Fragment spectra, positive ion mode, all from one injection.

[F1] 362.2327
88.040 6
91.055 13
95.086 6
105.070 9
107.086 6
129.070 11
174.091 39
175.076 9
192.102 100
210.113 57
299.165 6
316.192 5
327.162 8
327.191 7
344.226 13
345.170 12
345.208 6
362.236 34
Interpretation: The ion is C21H32NO4+. (p = 1.00). Retention 555 s.
Peaks:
88.040 C3H6NO2+
91.055 C7H7+
95.086 C7H11+
105.070 C8H9+
107.086 C8H11+
129.070 C10H9+
174.091 C11H12NO+ (C10H20O3 lost)
175.076 C11H11O2+ (C10H21NO2 lost)
192.102 C11H14NO2+ (C10H18O2 lost)
210.113 C11H16NO3+ (C10H16O lost)
299.165 C19H23O3+ (C2H9NO lost)
316.192 C19H26NO3+ (C2H6O lost)
345.208 C21H29O4+ (NH3 lost)
362.236 C21H32NO4+ (precursor)

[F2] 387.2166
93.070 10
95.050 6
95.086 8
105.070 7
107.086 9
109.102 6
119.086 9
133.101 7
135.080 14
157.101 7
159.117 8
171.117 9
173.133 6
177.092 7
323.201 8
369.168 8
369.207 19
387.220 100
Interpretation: The ion is C23H31O5+. (p = 0.99). Retention 561 s.
Peaks:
93.070 C7H9+
95.050 C6H7O+
95.086 C7H11+
105.070 C8H9+
107.086 C8H11+
109.102 C8H13+
119.086 C9H11+
133.101 C10H13+
135.080 C9H11O+
157.101 C12H13+
159.117 C12H15+
171.117 C13H15+
173.133 C13H17+
177.092 C11H13O2+
323.201 C22H27O2+ (CH2O2 + H2O lost)
369.207 C23H29O4+ (H2O lost)
387.220 C23H31O5+ (precursor)

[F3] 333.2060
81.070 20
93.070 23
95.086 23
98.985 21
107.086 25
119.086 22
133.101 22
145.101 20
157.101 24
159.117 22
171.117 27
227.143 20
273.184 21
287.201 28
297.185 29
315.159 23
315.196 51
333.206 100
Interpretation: The ion is C20H29O4+. (p = 1.00). Retention 562 s.
Peaks:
81.070 C6H9+
93.070 C7H9+
95.086 C7H11+
107.086 C8H11+
119.086 C9H11+
133.101 C10H13+
157.101 C12H13+ (C8H16O4 lost)
159.117 C12H15+ (C8H14O4 lost)
171.117 C13H15+ (C7H14O4 lost)
227.143 C16H19O+ (C4H10O3 lost)
297.185 C20H25O2+ (2 H2O lost)
315.196 C20H27O3+ (H2O lost)
333.206 C20H29O4+ (precursor)

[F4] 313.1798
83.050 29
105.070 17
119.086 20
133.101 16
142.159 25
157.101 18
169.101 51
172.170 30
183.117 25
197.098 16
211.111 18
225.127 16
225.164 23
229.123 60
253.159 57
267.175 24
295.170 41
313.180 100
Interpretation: The ion is C20H25O3+. (p = 1.00). Retention 569 s.
Peaks:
83.050 C5H7O+
105.070 C8H9+
119.086 C9H11+ (C11H14O3 lost)
133.101 C10H13+ (C10H12O3 lost)
157.101 C12H13+ (C8H12O3 lost)
169.101 C13H13+ (C7H12O3 lost)
183.117 C14H15+ (C6H10O3 lost)
197.098 C14H13O+ (C6H12O2 lost)
225.127 C16H17O+ (C4H8O2 lost)
225.164 C17H21+ (C3H4O3 lost)
229.123 C15H17O2+ (C5H8O lost)
253.159 C18H21O+ (C2H4O2 lost)
267.175 C19H23O+ (CH2O2 lost)
295.170 C20H23O2+ (H2O lost)
313.180 C20H25O3+ (precursor)

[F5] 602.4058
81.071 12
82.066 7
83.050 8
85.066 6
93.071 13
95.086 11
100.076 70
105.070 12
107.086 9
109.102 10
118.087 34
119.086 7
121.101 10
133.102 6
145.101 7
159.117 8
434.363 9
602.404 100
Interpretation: Ion formula probably C35H56NO7+. (p = 0.79). Retention 570 s.
Peaks:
81.071 C6H9+
82.066 C5H8N+
83.050 C5H7O+
85.066 C5H9O+
93.071 C7H9+
95.086 C7H11+
100.076 C5H10NO+
105.070 C8H9+
107.086 C8H11+
109.102 C8H13+
118.087 C5H12NO2+
119.086 C9H11+
121.101 C9H13+
133.102 C10H13+
159.117 C12H15+
602.404 C35H56NO7+ (precursor)

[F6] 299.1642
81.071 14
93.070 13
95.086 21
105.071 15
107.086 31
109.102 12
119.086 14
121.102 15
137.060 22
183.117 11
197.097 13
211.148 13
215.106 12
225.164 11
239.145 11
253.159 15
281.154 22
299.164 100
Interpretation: The ion is C19H23O3+. (p = 1.00). Retention 570 s.
Peaks:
81.071 C6H9+
93.070 C7H9+
95.086 C7H11+
105.071 C8H9+ (C11H14O3 lost)
107.086 C8H11+ (C11H12O3 lost)
109.102 C8H13+ (C11H10O3 lost)
119.086 C9H11+ (C10H12O3 lost)
121.102 C9H13+ (C10H10O3 lost)
137.060 C8H9O2+ (C11H14O lost)
183.117 C14H15+ (C5H8O3 lost)
197.097 C14H13O+ (C5H10O2 lost)
211.148 C16H19+ (C3H4O3 lost)
225.164 C17H21+ (C2H2O3 lost)
239.145 C17H19O+ (C2H4O2 lost)
299.164 C19H23O3+ (precursor)

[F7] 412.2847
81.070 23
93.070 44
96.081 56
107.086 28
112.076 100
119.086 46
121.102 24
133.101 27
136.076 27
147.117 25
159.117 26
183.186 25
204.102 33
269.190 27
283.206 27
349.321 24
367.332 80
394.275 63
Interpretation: The ion is C26H38NO3+. (p = 0.99). Retention 571 s.
Peaks:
81.070 C6H9+
93.070 C7H9+
96.081 C6H10N+
107.086 C8H11+
112.076 C6H10NO+
119.086 C9H11+
121.102 C9H13+
133.101 C10H13+
136.076 C8H10NO+
147.117 C11H15+
159.117 C12H15+
204.102 C12H14NO2+
269.190 C19H25O+ (C7H13NO2 lost)
283.206 C20H27O+ (C6H11NO2 lost)
394.275 C26H36NO2+ (H2O lost)

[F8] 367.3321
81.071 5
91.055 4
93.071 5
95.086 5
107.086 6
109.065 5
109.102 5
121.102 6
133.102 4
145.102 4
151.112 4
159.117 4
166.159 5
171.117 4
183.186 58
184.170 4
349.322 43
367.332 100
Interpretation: Ion formula probably C22H43N2O2+. (p = 0.90). Retention 572 s.
Peaks:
81.071 C6H9+
91.055 C7H7+
93.071 C7H9+
95.086 C7H11+
107.086 C8H11+
109.065 C7H9O+
109.102 C8H13+
121.102 C9H13+
133.102 C10H13+
151.112 C10H15O+
159.117 C12H15+
166.159 C11H20N+
171.117 C13H15+ (C9H28N2O2 lost)
183.186 C11H23N2+ (C11H20O2 lost)
184.170 C11H22NO+ (C11H21NO lost)
349.322 C22H41N2O+ (H2O lost)
367.332 C22H43N2O2+ (precursor)

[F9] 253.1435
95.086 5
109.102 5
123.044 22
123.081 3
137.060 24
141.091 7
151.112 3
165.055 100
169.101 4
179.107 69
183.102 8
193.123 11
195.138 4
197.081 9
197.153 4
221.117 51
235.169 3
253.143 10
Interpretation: C14H21O4+; most likely C14H20O4 as [M+H]+. No structure assigned. (p = 0.98). Retention 572 s.
Peaks:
95.086 C7H11+ (C7H10O4 lost)
109.102 C8H13+ (C6H8O4 lost)
123.044 C7H7O2+ (C7H14O2 lost)
137.060 C8H9O2+ (C6H12O2 lost)
141.091 C8H13O2+ (C6H8O2 lost)
165.055 C9H9O3+ (C5H12O lost)
169.101 C13H13+ (CH8O4 lost)
179.107 C11H15O2+ (C3H6O2 lost)
183.102 C10H15O3+ (C4H6O lost)
193.123 C12H17O2+ (C2H4O2 lost)
195.138 C12H19O2+ (C2H2O2 lost)
197.081 C10H13O4+ (C4H8 lost)
221.117 C13H17O3+ (CH4O lost)
253.143 C14H21O4+ (precursor)

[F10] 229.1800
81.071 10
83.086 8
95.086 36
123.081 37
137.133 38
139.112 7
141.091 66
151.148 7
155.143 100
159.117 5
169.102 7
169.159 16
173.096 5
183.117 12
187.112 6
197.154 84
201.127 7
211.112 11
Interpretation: C13H25O3+; most likely C13H24O3 as [M+H]+. No structure assigned. (p = 0.98). Retention 575 s.
Peaks:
81.071 C6H9+ (C7H16O3 lost)
83.086 C6H11+ (C7H14O3 lost)
95.086 C7H11+ (C6H14O3 lost)
123.081 C8H11O+ (C5H14O2 lost)
137.133 C10H17+ (C3H8O3 lost)
139.112 C9H15O+ (C4H10O2 lost)
141.091 C8H13O2+ (C5H12O lost)
151.148 C11H19+ (C2H6O3 lost)
155.143 C10H19O+ (C3H6O2 lost)
159.117 C12H15+ (CH10O3 lost)
169.159 C11H21O+ (C2H4O2 lost)
197.154 C12H21O2+ (CH4O lost)

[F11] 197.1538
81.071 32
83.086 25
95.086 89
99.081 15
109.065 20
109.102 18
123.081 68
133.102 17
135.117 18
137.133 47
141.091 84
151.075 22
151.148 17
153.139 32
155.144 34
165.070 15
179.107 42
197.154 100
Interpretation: The ion is C12H21O2+. (p = 1.00). Retention 575 s.
Peaks:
81.071 C6H9+ (C6H12O2 lost)
83.086 C6H11+ (C6H10O2 lost)
95.086 C7H11+ (C5H10O2 lost)
99.081 C6H11O+ (C6H10O lost)
109.065 C7H9O+ (C5H12O lost)
109.102 C8H13+ (C4H8O2 lost)
123.081 C8H11O+ (C4H10O lost)
133.102 C10H13+ (C2H8O2 lost)
135.117 C10H15+ (C2H6O2 lost)
137.133 C10H17+ (C2H4O2 lost)
141.091 C8H13O2+ (C4H8 lost)
151.148 C11H19+ (CH2O2 lost)
155.144 C10H19O+ (C2H2O lost)
197.154 C12H21O2+ (precursor)

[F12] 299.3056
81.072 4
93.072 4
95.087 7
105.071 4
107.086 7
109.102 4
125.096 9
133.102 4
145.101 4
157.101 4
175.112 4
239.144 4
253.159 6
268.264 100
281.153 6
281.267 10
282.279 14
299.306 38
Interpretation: C18H39N2O+; most likely C18H38N2O as [M+H]+. No structure assigned. (p = 0.97). Retention 579 s.
Peaks:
107.086 C8H11+ (C10H28N2O lost)
109.102 C8H13+ (C10H26N2O lost)
125.096 C8H13O+ (C10H26N2 lost)
268.264 C17H34NO+ (CH5N lost)
299.306 C18H39N2O+ (precursor)

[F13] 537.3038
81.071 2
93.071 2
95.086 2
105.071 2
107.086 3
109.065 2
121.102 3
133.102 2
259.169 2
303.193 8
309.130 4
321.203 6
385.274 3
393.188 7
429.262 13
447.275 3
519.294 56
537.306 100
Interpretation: C27H46NaO9+; most likely C27H46O9 as [M+Na]+. No structure assigned. (p = 0.98). Retention 579 s.
Peaks:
95.086 C7H11+
105.071 C8H9+
107.086 C8H11+
121.102 C9H13+
133.102 C10H13+
303.193 C17H28NaO3+
385.274 C25H37O3+ (C2H9NaO6 lost)
429.262 C24H38NaO5+ (C3H8O4 lost)
447.275 C26H39O6+ (CH7NaO3 lost)
519.294 C27H44NaO8+ (H2O lost)
537.306 C27H46NaO9+ (precursor)

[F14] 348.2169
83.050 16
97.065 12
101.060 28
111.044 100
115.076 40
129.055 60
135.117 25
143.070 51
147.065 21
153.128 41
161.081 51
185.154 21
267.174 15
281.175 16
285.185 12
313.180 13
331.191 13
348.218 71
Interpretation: The ion is C20H30NO4+. (p = 0.99). Retention 580 s.
Peaks:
83.050 C5H7O+
97.065 C6H9O+
101.060 C5H9O2+
111.044 C6H7O2+
115.076 C6H11O2+
129.055 C6H9O3+
135.117 C10H15+
143.070 C7H11O3+
147.065 C6H11O4+
153.128 C10H17O+ (C10H13NO3 lost)
161.081 C7H13O4+ (C13H17N lost)
185.154 C11H21O2+ (C9H9NO2 lost)
267.174 C19H23O+ (CH7NO3 lost)
281.175 C16H25O4+ (C4H5N lost)
285.185 C19H25O2+ (CH5NO2 lost)
313.180 C20H25O3+ (H2O + NH3 lost)
331.191 C20H27O4+ (NH3 lost)
348.218 C20H30NO4+ (precursor)

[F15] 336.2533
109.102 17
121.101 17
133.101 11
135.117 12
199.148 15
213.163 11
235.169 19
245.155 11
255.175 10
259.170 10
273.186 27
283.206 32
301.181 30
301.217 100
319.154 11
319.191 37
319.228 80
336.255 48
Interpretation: C20H34NO3+; most likely C20H30O3 as [M+NH4]+. No structure assigned. (p = 0.97). Retention 583 s.
Peaks:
109.102 C8H13+
121.101 C9H13+
133.101 C10H13+
135.117 C10H15+
235.169 C15H23O2+ (C5H11NO lost)
255.175 C18H23O+ (C2H11NO2 lost)
259.170 C17H23O2+ (C3H11NO lost)
273.186 C18H25O2+ (C2H9NO lost)
283.206 C20H27O+ (2 H2O + NH3 lost)
301.217 C20H29O2+ (H2O + NH3 lost)
319.228 C20H31O3+ (NH3 lost)
336.255 C20H34NO3+ (precursor)

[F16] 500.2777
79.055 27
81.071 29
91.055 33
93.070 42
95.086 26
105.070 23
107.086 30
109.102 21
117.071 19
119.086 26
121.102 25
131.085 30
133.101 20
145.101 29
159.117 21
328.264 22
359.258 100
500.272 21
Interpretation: [M+H]+ of LPE 20:5, C25H42NO7P (rule-based lipid annotation). Retention 584 s.
Peaks:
79.055 C6H7+
81.071 C6H9+
91.055 C7H7+
93.070 C7H9+
95.086 C7H11+
105.070 C8H9+
107.086 C8H11+
109.102 C8H13+
117.071 C9H9+
119.086 C9H11+
121.102 C9H13+
131.085 C10H11+
133.101 C10H13+
159.117 C12H15+
359.258 C23H35O3+ (C2H8NO4P lost)

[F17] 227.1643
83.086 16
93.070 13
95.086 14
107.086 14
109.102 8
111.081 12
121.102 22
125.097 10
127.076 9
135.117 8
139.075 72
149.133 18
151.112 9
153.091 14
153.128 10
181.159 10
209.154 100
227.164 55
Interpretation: The ion is C13H23O3+. (p = 1.00). Retention 584 s.
Peaks:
83.086 C6H11+ (C7H12O3 lost)
93.070 C7H9+ (C6H14O3 lost)
95.086 C7H11+ (C6H12O3 lost)
107.086 C8H11+ (C5H12O3 lost)
109.102 C8H13+ (C5H10O3 lost)
111.081 C7H11O+ (C6H12O2 lost)
121.102 C9H13+ (C4H10O3 lost)
125.097 C8H13O+ (C5H10O2 lost)
127.076 C7H11O2+ (C6H12O lost)
135.117 C10H15+ (C3H8O3 lost)
139.075 C8H11O2+ (C5H12O lost)
149.133 C11H17+ (C2H6O3 lost)
151.112 C10H15O+ (C3H8O2 lost)
153.091 C9H13O2+ (C4H10O lost)
153.128 C10H17O+ (C3H6O2 lost)
181.159 C12H21O+ (CH2O2 lost)
209.154 C13H21O2+ (H2O lost)
227.164 C13H23O3+ (precursor)

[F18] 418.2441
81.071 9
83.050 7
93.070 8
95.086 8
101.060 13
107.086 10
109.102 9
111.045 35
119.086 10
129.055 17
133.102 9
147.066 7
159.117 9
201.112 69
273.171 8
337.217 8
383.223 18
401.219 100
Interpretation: The ion is C20H36NO8+. (p = 0.98). Retention 586 s.
Peaks:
81.071 C6H9+
83.050 C5H7O+
93.070 C7H9+
95.086 C7H11+
101.060 C5H9O2+
107.086 C8H11+
109.102 C8H13+
111.045 C6H7O2+
119.086 C9H11+
129.055 C6H9O3+
133.102 C10H13+
147.066 C6H11O4+
159.117 C12H15+
201.112 C10H17O4+
273.171 C14H25O5+ (C6H11NO3 lost)
401.219 C20H33O8+ (NH3 lost)

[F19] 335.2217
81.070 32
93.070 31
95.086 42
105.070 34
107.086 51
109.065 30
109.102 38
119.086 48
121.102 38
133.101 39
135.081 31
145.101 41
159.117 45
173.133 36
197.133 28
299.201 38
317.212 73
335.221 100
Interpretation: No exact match. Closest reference: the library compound, CC1CCC2(CO)C(C(=O)O)=CCCC2C1(C)CCC(CO)CCO ([M+H-2H2O]+ 319.2268), shifted by +15.9949 (+O). That gives C20H31O4+. Treat the relationship as a lead only. Retention 586 s.
Peaks:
81.070 C6H9+
93.070 C7H9+
95.086 C7H11+
105.070 C8H9+
107.086 C8H11+
109.065 C7H9O+
109.102 C8H13+
119.086 C9H11+
121.102 C9H13+
133.101 C10H13+
135.081 C9H11O+
159.117 C12H15+ (C8H16O4 lost)
173.133 C13H17+ (C7H14O4 lost)
299.201 C20H27O2+ (2 H2O lost)
317.212 C20H29O3+ (H2O lost)
335.221 C20H31O4+ (precursor)

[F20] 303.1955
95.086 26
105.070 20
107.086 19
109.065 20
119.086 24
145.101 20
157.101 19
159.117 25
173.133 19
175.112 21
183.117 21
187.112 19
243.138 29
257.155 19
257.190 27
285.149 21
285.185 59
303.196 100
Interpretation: The ion is C19H27O3+. (p = 1.00). Retention 586 s.
Peaks:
95.086 C7H11+
105.070 C8H9+ (C11H18O3 lost)
107.086 C8H11+ (C11H16O3 lost)
109.065 C7H9O+ (C12H18O2 lost)
119.086 C9H11+ (C10H16O3 lost)
157.101 C12H13+ (C7H14O3 lost)
159.117 C12H15+ (C7H12O3 lost)
173.133 C13H17+ (C6H10O3 lost)
175.112 C12H15O+ (C7H12O2 lost)
183.117 C14H15+ (C5H12O3 lost)
187.112 C13H15O+ (C6H12O2 lost)
243.138 C16H19O2+ (C3H8O lost)
257.155 C17H21O2+ (C2H6O lost)
285.185 C19H25O2+ (H2O lost)
303.196 C19H27O3+ (precursor)

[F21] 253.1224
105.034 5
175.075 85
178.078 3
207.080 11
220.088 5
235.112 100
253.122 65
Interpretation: C17H17O2+; most likely C17H16O2 as [M+H]+. No structure assigned. (p = 0.99). Retention 587 s.
Peaks:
105.034 C7H5O+ (C10H12O lost)
175.075 C11H11O2+ (C6H6 lost)
207.080 C15H11O+ (C2H6O lost)
235.112 C17H15O+ (H2O lost)
253.122 C17H17O2+ (precursor)

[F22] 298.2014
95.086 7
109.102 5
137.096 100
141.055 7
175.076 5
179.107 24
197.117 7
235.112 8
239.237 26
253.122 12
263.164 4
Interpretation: C16H28NO4+; most likely C16H24O4 as [M+NH4]+. No structure assigned. (p = 0.90). Retention 587 s.
Peaks:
95.086 C7H11+
109.102 C8H13+ (C8H15NO4 lost)
137.096 C9H13O+ (C7H15NO3 lost)
141.055 C7H9O3+ (C9H19NO lost)
179.107 C11H15O2+ (C5H13NO2 lost)
197.117 C11H17O3+ (C5H11NO lost)

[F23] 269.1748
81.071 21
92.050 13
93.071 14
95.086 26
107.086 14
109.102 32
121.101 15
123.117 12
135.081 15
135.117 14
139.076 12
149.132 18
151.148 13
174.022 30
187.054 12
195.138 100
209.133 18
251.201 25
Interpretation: The ion is C15H25O4+. (p = 0.99). Retention 588 s.
Peaks:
81.071 C6H9+ (C9H16O4 lost)
93.071 C7H9+ (C8H16O4 lost)
95.086 C7H11+ (C8H14O4 lost)
107.086 C8H11+ (C7H14O4 lost)
109.102 C8H13+ (C7H12O4 lost)
121.101 C9H13+ (C6H12O4 lost)
123.117 C9H15+ (C6H10O4 lost)
135.081 C9H11O+ (C6H14O3 lost)
135.117 C10H15+ (C5H10O4 lost)
139.076 C8H11O2+ (C7H14O2 lost)
149.132 C11H17+ (C4H8O4 lost)
151.148 C11H19+ (C4H6O4 lost)
195.138 C12H19O2+ (C3H6O2 lost)

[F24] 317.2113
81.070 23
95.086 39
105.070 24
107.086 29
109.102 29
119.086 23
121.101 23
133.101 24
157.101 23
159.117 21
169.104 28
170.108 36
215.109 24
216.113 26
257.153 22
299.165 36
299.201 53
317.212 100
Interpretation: The ion is C20H29O3+. (p = 1.00). Retention 589 s.
Peaks:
81.070 C6H9+
95.086 C7H11+
105.070 C8H9+
107.086 C8H11+
109.102 C8H13+
119.086 C9H11+ (C11H18O3 lost)
121.101 C9H13+ (C11H16O3 lost)
133.101 C10H13+ (C10H16O3 lost)
157.101 C12H13+ (C8H16O3 lost)
159.117 C12H15+ (C8H14O3 lost)
299.201 C20H27O2+ (H2O lost)
317.212 C20H29O3+ (precursor)

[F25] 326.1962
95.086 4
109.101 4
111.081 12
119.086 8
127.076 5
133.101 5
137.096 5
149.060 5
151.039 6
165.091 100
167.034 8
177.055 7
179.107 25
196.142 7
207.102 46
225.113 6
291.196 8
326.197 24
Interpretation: The ion is C17H28NO5+. (p = 0.92). Retention 589 s.
Peaks:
95.086 C7H11+
109.101 C8H13+
111.081 C7H11O+
119.086 C9H11+
127.076 C7H11O2+ (C10H17NO3 lost)
133.101 C10H13+ (C7H15NO5 lost)
137.096 C9H13O+ (C8H15NO4 lost)
149.060 C9H9O2+ (C8H19NO3 lost)
151.039 C8H7O3+ (C9H21NO2 lost)
165.091 C10H13O2+ (C7H15NO3 lost)
167.034 C8H7O4+ (C9H21NO lost)
177.055 C10H9O3+ (C7H19NO2 lost)
179.107 C11H15O2+ (C6H13NO3 lost)
207.102 C12H15O3+ (C5H13NO2 lost)
225.113 C12H17O4+ (C5H11NO lost)
326.197 C17H28NO5+ (precursor)

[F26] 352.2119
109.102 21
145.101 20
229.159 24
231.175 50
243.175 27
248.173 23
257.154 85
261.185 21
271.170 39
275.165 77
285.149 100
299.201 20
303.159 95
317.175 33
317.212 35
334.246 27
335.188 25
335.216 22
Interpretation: C19H30NO5+; most likely C19H26O5 as [M+NH4]+. No structure assigned. (p = 0.99). Retention 591 s.
Peaks:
109.102 C8H13+
229.159 C16H21O+ (C3H9NO4 lost)
231.175 C16H23O+ (C3H7NO4 lost)
243.175 C17H23O+ (C2H7NO4 lost)
257.154 C17H21O2+ (C2H9NO3 lost)
261.185 C17H25O2+ (C2H5NO3 lost)
271.170 C18H23O2+ (CH7NO3 lost)
275.165 C17H23O3+ (C2H7NO2 lost)
285.149 C18H21O3+ (CH9NO2 lost)
303.159 C18H23O4+ (CH7NO lost)
317.175 C19H25O4+ (H2O + NH3 lost)

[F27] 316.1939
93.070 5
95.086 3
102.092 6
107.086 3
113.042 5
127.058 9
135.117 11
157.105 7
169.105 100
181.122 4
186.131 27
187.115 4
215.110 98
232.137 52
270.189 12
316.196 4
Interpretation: C16H30NO3S+; most likely C16H29NO3S as [M+H]+. No structure assigned. (p = 0.94). Retention 593 s.
Peaks:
93.070 C7H9+
102.092 C5H12NO+
113.042 C6H9S+
127.058 C7H11S+ (C9H19NO3 lost)
135.117 C10H15+ (C6H15NO3S lost)
157.105 C9H17S+ (C7H13NO3 lost)
169.105 C10H17S+ (C6H13NO3 lost)
186.131 C10H20NS+ (C6H10O3 lost)
215.110 C11H19O2S+ (C5H11NO lost)
232.137 C11H22NO2S+ (C5H8O lost)
270.189 C15H28NOS+ (CH2O2 lost)
316.196 C16H30NO3S+ (precursor)

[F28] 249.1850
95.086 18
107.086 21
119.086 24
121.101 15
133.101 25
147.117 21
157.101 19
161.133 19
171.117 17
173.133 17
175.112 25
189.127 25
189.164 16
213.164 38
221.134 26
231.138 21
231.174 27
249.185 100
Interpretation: The ion is C16H25O2+. (p = 1.00). Retention 594 s.
Peaks:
95.086 C7H11+ (C9H14O2 lost)
107.086 C8H11+ (C8H14O2 lost)
119.086 C9H11+ (C7H14O2 lost)
121.101 C9H13+ (C7H12O2 lost)
133.101 C10H13+ (C6H12O2 lost)
147.117 C11H15+ (C5H10O2 lost)
161.133 C12H17+ (C4H8O2 lost)
171.117 C13H15+ (C3H10O2 lost)
173.133 C13H17+ (C3H8O2 lost)
175.112 C12H15O+ (C4H10O lost)
189.127 C13H17O+ (C3H8O lost)
189.164 C14H21+ (C2H4O2 lost)
213.164 C16H21+ (2 H2O lost)
249.185 C16H25O2+ (precursor)

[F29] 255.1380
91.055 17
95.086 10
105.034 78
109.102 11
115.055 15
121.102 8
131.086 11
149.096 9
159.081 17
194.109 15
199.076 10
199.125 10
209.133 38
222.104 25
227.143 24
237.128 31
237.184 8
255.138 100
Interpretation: The ion is C17H19O2+. (p = 1.00). Retention 595 s.
Peaks:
91.055 C7H7+ (C10H12O2 lost)
95.086 C7H11+ (C10H8O2 lost)
105.034 C7H5O+ (C10H14O lost)
109.102 C8H13+ (C9H6O2 lost)
115.055 C9H7+ (C8H12O2 lost)
121.102 C9H13+ (C8H6O2 lost)
131.086 C10H11+ (C7H8O2 lost)
149.096 C10H13O+ (C7H6O lost)
159.081 C11H11O+ (C6H8O lost)
194.109 C15H14+•
199.076 C13H11O2+ (C4H8 lost)
209.133 C16H17+ (CH2O2 lost)
222.104 C16H14O+•
227.143 C16H19O+ (CO lost)
237.128 C17H17O+ (H2O lost)
255.138 C17H19O2+ (precursor)

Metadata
Source given for the study: environmental samples
MS platform: Q Exactive
Preparation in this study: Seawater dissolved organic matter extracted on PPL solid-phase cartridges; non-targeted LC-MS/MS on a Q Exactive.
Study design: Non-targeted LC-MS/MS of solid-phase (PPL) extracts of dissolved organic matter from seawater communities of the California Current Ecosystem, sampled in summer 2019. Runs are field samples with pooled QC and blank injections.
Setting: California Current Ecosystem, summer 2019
Extract: PPL solid-phase extraction
Material: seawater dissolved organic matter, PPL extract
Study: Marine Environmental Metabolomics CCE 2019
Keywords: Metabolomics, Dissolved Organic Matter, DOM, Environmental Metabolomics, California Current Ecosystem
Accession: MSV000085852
